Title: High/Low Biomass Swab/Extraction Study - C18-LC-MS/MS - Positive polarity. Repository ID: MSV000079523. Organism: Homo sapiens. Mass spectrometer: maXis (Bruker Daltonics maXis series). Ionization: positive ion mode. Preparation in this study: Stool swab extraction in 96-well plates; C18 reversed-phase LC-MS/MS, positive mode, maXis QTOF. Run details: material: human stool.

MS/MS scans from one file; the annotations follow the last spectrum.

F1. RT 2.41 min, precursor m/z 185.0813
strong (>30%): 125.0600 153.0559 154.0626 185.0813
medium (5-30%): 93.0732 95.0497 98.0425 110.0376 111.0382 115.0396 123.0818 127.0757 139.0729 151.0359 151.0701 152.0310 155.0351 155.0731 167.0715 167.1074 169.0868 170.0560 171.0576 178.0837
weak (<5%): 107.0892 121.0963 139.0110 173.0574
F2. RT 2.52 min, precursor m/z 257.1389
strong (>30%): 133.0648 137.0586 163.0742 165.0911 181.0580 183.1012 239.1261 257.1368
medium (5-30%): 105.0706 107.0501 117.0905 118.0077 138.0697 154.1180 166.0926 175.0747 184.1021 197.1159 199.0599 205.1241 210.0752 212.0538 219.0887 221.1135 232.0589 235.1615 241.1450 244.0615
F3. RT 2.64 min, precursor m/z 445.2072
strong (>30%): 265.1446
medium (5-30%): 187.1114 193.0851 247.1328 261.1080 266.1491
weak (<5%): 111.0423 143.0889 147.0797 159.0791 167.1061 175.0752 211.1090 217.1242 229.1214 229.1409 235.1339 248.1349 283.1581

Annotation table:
F1 (185.0813): Composition C9H13O4+; not identified further.
Annotated peaks: 185.0813 = C9H13O4+ precursor; 167.0715 = C9H11O3+ (loss of H2O); 155.0351 = C7H7O4+ (loss of C2H6); 153.0559 = C8H9O3+ (loss of CH4O); 127.0757 = C7H11O2+ (loss of C2H2O2); 125.0600 = C7H9O2+ (loss of C2H4O2); 123.0818 = C8H11O+ (loss of CH2O3); 115.0396 = C5H7O3+ (loss of C4H6O); 95.0497 = C6H7O+ (loss of C3H6O3)
F2 (257.1389): Ion formula probably C13H21O5+.
Annotated peaks: 257.1368 = C13H21O5+ precursor; 239.1261 = C13H19O4+ (loss of H2O); 199.0599 = C9H11O5+ (loss of C4H10); 197.1159 = C11H17O3+ (loss of C2H4O2); 183.1012 = C10H15O3+ (loss of C3H6O2); 175.0747 = C11H11O2+ (loss of C2H10O3); 165.0911 = C10H13O2+ (loss of C3H8O3); 163.0742 = C10H11O2+ (loss of C3H10O3); 137.0586 = C8H9O2+ (loss of C5H12O3); 133.0648 = C9H9O+ (loss of C4H12O4); 117.0905 = C6H13O2+ (loss of C7H8O3); 107.0501 = C7H7O+ (loss of C6H14O4); 105.0706 = C8H9+ (loss of C5H12O5)
F3 (445.2072): Level 3: C21H32O10 | [M+H]+ | CC(C=CC1(O)C2(C)COC1(C)CC(OC1OC(CO)C(O)C(O)C1O)C2)=CC(=O)O or isomer. Class: Prenol lipids.
Annotated peaks: 265.1446 = C15H21O4+ (loss of C6H12O6); 247.1328 = C15H19O3+ (loss of C6H14O7); 235.1339 = C14H19O3+; 229.1214 = C15H17O2+; 217.1242 = C14H17O2+; 193.0851 = C11H13O3+; 187.1114 = C13H15O+; 167.1061 = C10H15O2+
